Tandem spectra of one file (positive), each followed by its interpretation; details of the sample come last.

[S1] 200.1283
111.0805 (5, C7H11O+ loss of C3H7NO2), 139.0754 (19, C8H11O2+ loss of C2H7NO), 164.1071 (65, C10H14NO+ loss of 2 H2O), 182.1176 (100, C10H16NO2+ loss of H2O), 200.1278 (6, C10H18NO3+ precursor)
Annotation?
Ion formula C10H18NO3+; adduct and structure open. Observed at 3.8 min.

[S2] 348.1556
84.0446 (10, C4H6NO+), 144.0655 (9, C6H10NO3+), 146.0601 (25, C9H8NO+), 159.0916 (7, C10H11N2+ loss of C7H11NO5), 188.0705 (100, C11H10NO2+ loss of C6H12N2O3), 205.0972 (20, C11H13N2O2+ loss of C6H9NO3), 330.1371 (6)
Which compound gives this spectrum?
C17H22N3O5+; most likely C17H21N3O5 as [M+H]+. No structure assigned. Observed at 4.1 min.

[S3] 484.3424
84.0810 (3, C5H10N+), 93.0699 (2, C7H9+), 135.1045 (3, C9H13N+•), 136.1122 (2, C9H14N+), 148.1122 (7, C10H14N+), 178.1590 (2, C12H20N+), 448.3184 (5), 452.2440 (3), 466.3318 (30, C30H44NO3+ loss of H2O), 484.3423 (100, C30H46NO4+ precursor)
Annotation?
Ion formula C30H46NO4+; adduct and structure open. Observed at 4.7 min.

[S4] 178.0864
119.0494 (6, C8H7O+ loss of C2H5NO), 122.0964 (100, C8H12N+ loss of C2O2), 147.0440 (16, C9H7O2+ loss of CH5N), 150.0913 (11, C9H12NO+ loss of CO), 160.0757 (6, C10H10NO+ loss of H2O), 178.0854 (26, C10H12NO2+ precursor)
Best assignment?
Ion formula C10H12NO2+; adduct and structure open. Observed at 4.3 min.

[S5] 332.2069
88.0394 (69, C3H6NO2+), 133.1012 (15), 139.1118 (18, C9H15O+ loss of C7H15NO5), 147.1167 (9, C11H15+ loss of C5H15NO6), 209.1538 (16, C13H21O2+ loss of C3H9NO4), 227.1646 (13, C13H23O3+ loss of C3H7NO3), 252.1595 (18, C14H22NO3+ loss of C2H8O3), 278.1752 (12, C16H24NO3+ loss of 3 H2O), 296.1855 (47, C16H26NO4+ loss of 2 H2O), 314.1960 (100, C16H28NO5+ loss of H2O)
Which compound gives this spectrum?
C16H30NO6+; most likely C16H29NO6 as [M+H]+. No structure assigned. Observed at 3.7 min.

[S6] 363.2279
93.0700 (4, C7H9+), 95.0492 (5, C6H7O+), 109.0646 (5, C7H9O+), 299.1288 (5), 327.1664 (6), 327.2019 (7), 345.1296 (6), 345.1732 (11), 345.2174 (45, C20H29N2O3+ loss of H2O), 363.2294 (100, C20H31N2O4+ precursor)
Which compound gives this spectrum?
Ion formula probably C20H31N2O4+. Observed at 4.5 min.

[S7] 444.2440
95.0491 (12, C6H7O+), 97.0284 (71, C5H5O2+), 99.0441 (14, C5H7O2+), 111.0440 (28, C6H7O2+), 113.0597 (14, C6H9O2+), 141.0546 (25, C7H9O3+), 155.0703 (27, C8H11O3+), 173.0809 (100, C8H13O4+), 187.0965 (11, C9H15O4+), 205.1070 (23, C9H17O5+)
Best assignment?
C18H38NO11+; most likely C18H34O11 as [M+NH4]+. No structure assigned. Likely class: Organooxygen compounds. Observed at 4.2 min.
Chance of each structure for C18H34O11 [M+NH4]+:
COCC1OC(OC2C(COC)OC(O)C(OC)C2OC)C(OC)C(OC)C1O, p=27%
COCC1OC(OC2C(CO)OC(O)C(OC)C2OC)C(OC)C(OC)C1OC, p=6%
none of these, p=67%

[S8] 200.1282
100.0757 (3, C5H10NO+ loss of C5H8O2), 128.9505 (4), 136.1125 (3, C9H14N+ loss of CH2O2 + H2O), 146.9613 (3), 154.0419 (3), 154.1227 (15, C9H16NO+ loss of CH2O2), 164.1070 (6, C10H14NO+ loss of 2 H2O), 171.0637 (5), 182.1175 (34, C10H16NO2+ loss of H2O), 200.1280 (100, C10H18NO3+ precursor)
Annotation?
Ion formula C10H18NO3+; adduct and structure open. Observed at 3.0 min.

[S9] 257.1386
93.0699 (35, C7H9+ loss of C6H12O5), 95.0492 (43, C6H7O+ loss of C7H14O4), 113.0597 (73, C6H9O2+ loss of C7H12O3), 121.0648 (26, C8H9O+ loss of C5H12O4), 139.0753 (63, C8H11O2+ loss of C5H10O3), 175.1117 (24, C12H15O+ loss of CH6O4), 203.1064 (25, C13H15O2+ loss of 3 H2O), 221.1171 (43, C13H17O3+ loss of 2 H2O), 239.1277 (100, C13H19O4+ loss of H2O), 257.1351 (36)
Which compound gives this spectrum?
Ion formula C13H21O5+; adduct and structure open. Observed at 3.6 min.

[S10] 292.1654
122.0600 (13, C7H8NO+ loss of C8H14N2O2), 161.0961 (4, C11H13O+ loss of C4H9N3O2), 188.1067 (6, C12H14NO+ loss of C3H8N2O2), 190.1224 (5, C12H16NO+ loss of C3H6N2O2), 202.1221 (5, C13H16NO+ loss of C2H6N2O2), 204.1384 (14, C13H18NO+ loss of C2H4N2O2), 230.1176 (28, C14H16NO2+ loss of CH6N2O), 232.1329 (9, C14H18NO2+ loss of CH4N2O), 275.1388 (100, C15H19N2O3+ loss of NH3)
Identity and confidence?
Ion formula C15H22N3O3+; adduct and structure open. Observed at 4.3 min.

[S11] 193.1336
87.0440 (2), 105.0697 (1, C8H9+ loss of C3H8N2O), 109.0760 (6, C6H9N2+ loss of C5H8O), 119.0851 (1, C9H11+ loss of C2H6N2O), 135.0914 (2, C8H11N2+ loss of C3H6O), 151.0863 (2, C8H11N2O+ loss of C3H6), 160.0992 (1, C10H12N2+•), 175.0867 (3), 175.1230 (11, C11H15N2+ loss of H2O), 193.1333 (100, C11H17N2O+ precursor)
What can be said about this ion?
Ion formula C11H17N2O+; adduct and structure open. Observed at 2.6 min.

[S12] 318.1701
81.0699 (16, C6H9+), 109.0648 (16, C7H9O+), 123.0803 (16, C8H11O+ loss of C10H13NO3), 151.0755 (17, C9H11O2+ loss of C9H13NO2), 215.1066 (15, C14H15O2+ loss of C4H9NO2), 233.1171 (14, C14H17O3+ loss of C4H7NO), 237.1279 (18, C17H17O+ loss of CH7NO3), 283.1332 (13, C18H19O3+ loss of H2O + NH3), 300.1612 (11), 318.1715 (100, C18H24NO4+ precursor)
Identity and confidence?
Ion formula C18H24NO4+; adduct and structure open. Observed at 3.1 min.

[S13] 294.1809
190.1225 (6, C12H16NO+ loss of C3H8N2O2), 204.1383 (4, C13H18NO+ loss of C2H6N2O2), 232.1333 (43, C14H18NO2+ loss of CH6N2O), 277.1544 (100, C15H21N2O3+ loss of NH3)
What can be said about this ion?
Ion formula C15H24N3O3+; adduct and structure open. Observed at 4.4 min.

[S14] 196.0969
136.0755 (5, C8H10NO+ loss of C2H4O2), 150.0913 (66, C9H12NO+ loss of CH2O2), 178.0862 (100, C10H12NO2+ loss of H2O), 178.1204 (9), 196.0968 (85, C10H14NO3+ precursor)
What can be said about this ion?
Ion formula C10H14NO3+; adduct and structure open. Observed at 2.5 min.

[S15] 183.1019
93.0699 (17, C7H9+ loss of C3H6O3), 113.9637 (16), 119.0856 (41, C9H11+ loss of CH2O2 + H2O), 121.1012 (20), 123.0804 (17, C8H11O+ loss of C2H4O2), 137.0963 (19, C9H13O+ loss of CH2O2), 147.0805 (39, C10H11O+ loss of 2 H2O), 151.0503 (30), 165.0911 (81, C10H13O2+ loss of H2O), 183.1015 (100, C10H15O3+ precursor)
Annotation?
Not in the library, but it fragments like Loliolide (CC1(C)CC(O)CC2(C)OC(=O)C=C12) offset by -14.0157 = -CH2. So [M+H]+ of C10H14O3. The scaffold is a hypothesis. Observed at 3.7 min.

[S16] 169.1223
81.0700 (26, C6H9+ loss of C4H8O2), 85.0649 (44, C5H9O+ loss of C5H8O), 109.0648 (17, C7H9O+ loss of C3H8O), 109.1012 (51, C8H13+ loss of C2H4O2), 111.0804 (15, C7H11O+ loss of C3H6O), 113.0596 (14, C6H9O2+ loss of C4H8), 123.1168 (54, C9H15+ loss of CH2O2), 139.1117 (20, C9H15O+ loss of CH2O), 151.1118 (28, C10H15O+ loss of H2O), 169.1223 (100, C10H17O2+ precursor)
What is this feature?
Ion formula C10H17O2+; adduct and structure open. Observed at 4.6 min.

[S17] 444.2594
95.0492 (33, C6H7O+), 96.0808 (100, C6H10N+), 97.0649 (72, C6H9O+), 109.0648 (21, C7H9O+), 114.0914 (63, C6H12NO+), 184.0969 (46, C9H14NO3+), 231.1379 (18, C15H19O2+), 277.1427 (23), 426.2505 (76), 426.3017 (18)
What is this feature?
Ion formula C22H38NO8+; adduct and structure open. Observed at 4.7 min.

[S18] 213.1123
107.0855 (27, C8H11+ loss of C3H6O4), 121.1012 (61), 133.1011 (17), 149.0962 (75, C10H13O+ loss of CH2O2 + H2O), 151.0754 (17, C9H11O2+ loss of C2H6O2), 151.1118 (21, C10H15O+ loss of CH2O3), 167.1067 (59, C10H15O2+ loss of CH2O2), 177.0911 (100, C11H13O2+ loss of 2 H2O), 195.1015 (91, C11H15O3+ loss of H2O), 213.1124 (32, C11H17O4+ precursor)
Annotation?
Level 3: related to the [M+H]+ ion of 7,8-dihydroxy-3,5,7-trimethyl-8,8a-dihydro-1H-isochromen-6(7H)-one, CC1=CC2=C(C)C(=O)C(C)(O)C(O)C2CO1, with -C (-12.0000 Da). Likely C11H16O4, observed as [M+H]+. Treat the relationship as a lead only. Observed at 3.8 min.

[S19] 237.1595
110.0598 (2, C6H8NO+ loss of C7H13NO), 186.1155 (3), 192.1015 (3, C11H14NO2+ loss of C2H7N), 195.1127 (2, C10H15N2O2+ loss of C3H6), 201.1389 (16, C13H17N2+ loss of 2 H2O), 219.1131 (5), 219.1494 (56, C13H19N2O+ loss of H2O), 220.0967 (4), 237.1596 (100, C13H21N2O2+ precursor)
Which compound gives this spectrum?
Ion formula C13H21N2O2+; adduct and structure open. Observed at 2.9 min.

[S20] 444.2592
95.0491 (21, C6H7O+), 96.0808 (100, C6H10N+), 97.0648 (46, C6H9O+), 109.0649 (26, C7H9O+), 114.0913 (25, C6H12NO+), 233.1539 (16, C15H21O2+), 259.1331 (14), 277.1432 (69), 408.2384 (25, C22H34NO6+ loss of 2 H2O), 426.2486 (57, C22H36NO7+ loss of H2O)
Which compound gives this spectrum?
Ion formula C22H38NO8+; adduct and structure open. Observed at 4.1 min.

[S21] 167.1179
84.9598 (24), 108.0807 (19, C7H10N+ loss of C2H5NO), 109.0647 (7, C7H9O+ loss of C2H6N2), 111.0916 (15, C6H11N2+ loss of C3H4O), 112.0756 (15, C6H10NO+ loss of C3H5N), 125.0709 (11, C6H9N2O+ loss of C3H6), 125.1072 (33, C7H13N2+ loss of C2H2O), 126.0912 (30, C7H12NO+ loss of C2H3N), 149.1073 (70, C9H13N2+ loss of H2O), 167.1178 (100, C9H15N2O+ precursor)
Which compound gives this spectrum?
Ion formula C9H15N2O+; adduct and structure open. Observed at 2.6 min.

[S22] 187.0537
129.9957 (5, C4H4NO2S+ loss of C3H7N), 151.0324 (21, C7H7N2S+ loss of 2 H2O), 156.0113 (96, C6H6NO2S+ loss of CH5N), 169.0430 (100, C7H9N2OS+ loss of H2O), 174.0219 (45), 187.0535 (17, C7H11N2O2S+ precursor)
Which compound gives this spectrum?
C7H11N2O2S+; most likely C7H10N2O2S as [M+H]+. No structure assigned. Likely class: Azoles. Observed at 2.7 min.
Chance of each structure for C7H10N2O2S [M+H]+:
2-(1-hydroxyethyl)-N-methyl-1,3-thiazole-4-carboxamide, CNC(=O)c1csc(C(C)O)n1, p=47%
none of these, p=53%

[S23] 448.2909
81.0701 (7, C6H9+), 93.0701 (11, C7H9+), 107.0857 (13, C8H11+), 123.1170 (9, C9H15+), 133.1013 (8), 244.1553 (12, C12H22NO4+), 376.2477 (9, C22H34NO4+ loss of H8O4), 394.2600 (21, C22H36NO5+ loss of 3 H2O), 412.2694 (49, C22H38NO6+ loss of 2 H2O), 430.2807 (100, C22H40NO7+ loss of H2O)
Which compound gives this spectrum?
Ion formula probably C22H42NO8+. Observed at 4.0 min.

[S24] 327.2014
87.0442 (4, C4H7O2+), 89.0598 (100, C4H9O2+), 133.0860 (55), 177.1126 (10, C8H17O4+ loss of C6H14O4)
What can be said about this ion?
Ion formula C14H31O8+; adduct and structure open. Observed at 3.3 min.

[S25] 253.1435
81.0336 (37, C5H5O+ loss of C9H16O3), 107.0855 (77, C8H11+ loss of C6H10O4), 119.0855 (23, C9H11+ loss of C5H10O4), 131.0855 (31, C10H11+ loss of C4H10O4), 133.1010 (24), 135.0804 (100, C9H11O+ loss of C5H10O3), 175.1117 (58, C12H15O+ loss of C2H6O3), 217.1225 (27, C14H17O2+ loss of 2 H2O), 235.1325 (67, C14H19O3+ loss of H2O), 253.1420 (81, C14H21O4+ precursor)
What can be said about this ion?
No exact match. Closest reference: Dihydroartemisinin, CC1CCC2C(C)C(O)OC3OC4(C)CCC1C32OO4 ([M+H-H2O]+ 267.1591), shifted by -14.0157 (-CH2). That gives C14H21O4+. The formula is firmer than the structure. Observed at 4.5 min.

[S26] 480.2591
95.0490 (7, C6H7O+), 142.0863 (100, C7H12NO2+), 151.0755 (4, C9H11O2+), 156.1025 (12, C8H14NO2+), 240.1599 (39, C13H22NO3+), 444.2388 (8, C25H34NO6+ loss of 2 H2O), 462.2487 (20, C25H36NO7+ loss of H2O), 480.2604 (41, C25H38NO8+ precursor)
What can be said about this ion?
Ion formula C25H38NO8+; adduct and structure open. Observed at 4.5 min.

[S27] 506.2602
96.0808 (64, C6H10N+), 97.0648 (33, C6H9O+), 114.0914 (34, C6H12NO+), 153.0547 (15, C8H9O3+), 233.1175 (13, C14H17O3+), 275.1273 (13, C16H19O4+), 298.1278 (10, C14H20NO6+), 339.1441 (10), 470.2394 (28, C23H36NO9+ loss of 2 H2O), 488.2493 (100, C23H38NO10+ loss of H2O)
Identity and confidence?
C23H40NO11+; most likely C23H39NO11 as [M+H]+. No structure assigned. Observed at 3.9 min.

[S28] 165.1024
119.0855 (6), 124.0757 (79, C7H10NO+ loss of C2H3N), 147.0916 (100, C9H11N2+ loss of H2O), 152.0706 (61), 165.1024 (81, C9H13N2O+ precursor)
What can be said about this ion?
Ion formula C9H13N2O+; adduct and structure open. Likely class: Pyridines and derivatives. Observed at 4.2 min.

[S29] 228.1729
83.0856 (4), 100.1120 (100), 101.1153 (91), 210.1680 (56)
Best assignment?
Unknown. Observed at 2.9 min.

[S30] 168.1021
81.0701 (4, C6H9+ loss of C3H5NO2), 98.0966 (2, C6H12N+ loss of C3H2O2), 109.0648 (3, C7H9O+ loss of C2H5NO), 122.0966 (2, C8H12N+ loss of CH2O2), 123.0804 (1, C8H11O+ loss of CH3NO), 124.0758 (4, C7H10NO+ loss of C2H4O), 137.0598 (13, C8H9O2+ loss of CH5N), 140.1070 (3, C8H14NO+ loss of CO), 150.0914 (13, C9H12NO+ loss of H2O), 168.1020 (100, C9H14NO2+ precursor)
What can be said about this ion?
C9H14NO2+; most likely C9H13NO2 as [M+H]+. No structure assigned. Observed at 3.6 min.

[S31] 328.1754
123.0438 (7, C7H7O2+), 141.0547 (18), 153.0910 (9), 229.1225 (11, C15H17O2+ loss of CH9NO4), 247.1318 (12), 257.1160 (14), 275.1276 (100, C16H19O4+ loss of 2 H2O + NH3), 293.1378 (53, C16H21O5+ loss of H2O + NH3), 296.1609 (10), 311.1485 (99, C16H23O6+ loss of NH3)
What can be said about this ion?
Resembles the [M+NH4]+ spectrum of Isolactarorufin (CC1(C)CC2C(C1)C(C)(O)C13CC1(COC3=O)C2O, m/z 284.1856); the precursor differs by +CO2. Ion C16H26NO6+, neutral C16H22O6. Treat the relationship as a lead only. Observed at 3.4 min.

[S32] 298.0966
136.0618 (100, C5H6N5+ loss of C6H10O3S), 200.1279 (12), 280.1913 (6)
What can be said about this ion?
Level 3: C11H15N5O3S | [M+H]+ | 5'-methylthioadenosine or isomer | S(C)CC1OC(n2cnc3c(N)ncnc32)C(O)C1O. Observed at 2.5 min.

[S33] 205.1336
93.0698 (1, C7H9+ loss of C5H8N2O), 105.0699 (1, C8H9+ loss of C4H8N2O), 145.1013 (1), 159.1167 (1), 160.0759 (2, C10H10NO+ loss of C2H7N), 172.0995 (3, C11H12N2+•), 185.1071 (1), 187.0882 (2), 187.1229 (15, C12H15N2+ loss of H2O), 205.1337 (100, C12H17N2O+ precursor)
Identity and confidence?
Ion formula C12H17N2O+; adduct and structure open. Observed at 2.9 min.

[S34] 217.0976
130.0652 (66, C9H8N+ loss of C3H5NO2), 132.0444 (61, C8H6NO+ loss of C4H7NO), 146.0603 (5, C9H8NO+ loss of C3H5NO), 157.0761 (34, C10H9N2+ loss of C2H4O2), 158.0602 (100, C10H8NO+ loss of C2H5NO), 175.0867 (92, C10H11N2O+ loss of C2H2O), 189.1025 (8, C11H13N2O+ loss of CO), 199.0866 (8, C12H11N2O+ loss of H2O), 217.0975 (68, C12H13N2O2+ precursor)
Annotation?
Ion formula C12H13N2O2+; adduct and structure open. Observed at 3.4 min.

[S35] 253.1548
152.0706 (100, C8H10NO2+ loss of C5H11NO), 190.1224 (11, C12H16NO+ loss of CH5NO2), 208.1333 (41, C12H18NO2+ loss of CH3NO), 217.1215 (5), 218.1177 (32, C13H16NO2+ loss of H2O + NH3), 235.1474 (9), 236.0341 (5), 236.1280 (20, C13H18NO3+ loss of NH3), 253.1565 (35, C13H21N2O3+ precursor)
What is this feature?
Ion formula probably C13H21N2O3+. Observed at 3.5 min.

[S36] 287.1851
81.0700 (56, C6H9+), 87.0441 (100, C4H7O2+), 95.0492 (43, C6H7O+ loss of C9H20O4), 95.0855 (67, C7H11+ loss of C8H16O5), 99.0804 (84, C6H11O+ loss of C9H16O4), 113.0596 (66, C6H9O2+ loss of C9H18O3), 145.1011 (31), 183.1378 (65, C11H19O2+ loss of C4H8O3), 251.1638 (34, C15H23O3+ loss of 2 H2O), 269.1755 (65, C15H25O4+ loss of H2O)
Annotation?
Ion formula C15H27O5+; adduct and structure open. Observed at 4.5 min.

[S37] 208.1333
84.9598 (4), 110.0601 (11, C6H8NO+ loss of C6H10O), 124.0757 (79, C7H10NO+ loss of C5H8O), 147.1166 (5, C11H15+ loss of CH3NO2), 190.1216 (3), 191.1258 (3), 208.1331 (100, C12H18NO2+ precursor)
Annotation?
Ion formula probably C12H18NO2+. Observed at 4.6 min.

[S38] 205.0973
81.0700 (2, C6H9+ loss of C5H4N2O2), 95.0491 (3, C6H7O+ loss of C5H6N2O), 97.0649 (3, C6H9O+ loss of C5H4N2O), 111.0803 (2, C7H11O+ loss of C4H2N2O), 113.0597 (4, C6H9O2+ loss of C5H4N2), 131.0702 (10), 146.0600 (4, C9H8NO+ loss of C2H5NO), 159.0918 (4, C10H11N2+ loss of CH2O2), 161.0709 (20, C9H9N2O+ loss of C2H4O), 205.0973 (100, C11H13N2O2+ precursor)
Identity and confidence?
Ion formula C11H13N2O2+; adduct and structure open. Observed at 3.2 min.

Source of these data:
Source given for the study: environmental samples
Instrument: Q Exactive
Preparation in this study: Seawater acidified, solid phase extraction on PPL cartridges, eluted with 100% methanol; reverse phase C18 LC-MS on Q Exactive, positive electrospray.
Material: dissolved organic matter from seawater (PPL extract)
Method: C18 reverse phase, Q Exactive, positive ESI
Extract: solid phase extraction (PPL), methanol
Data set: Lab ETNP 2017 and 2018
Keywords: DOM, marine metabolomes
Accession: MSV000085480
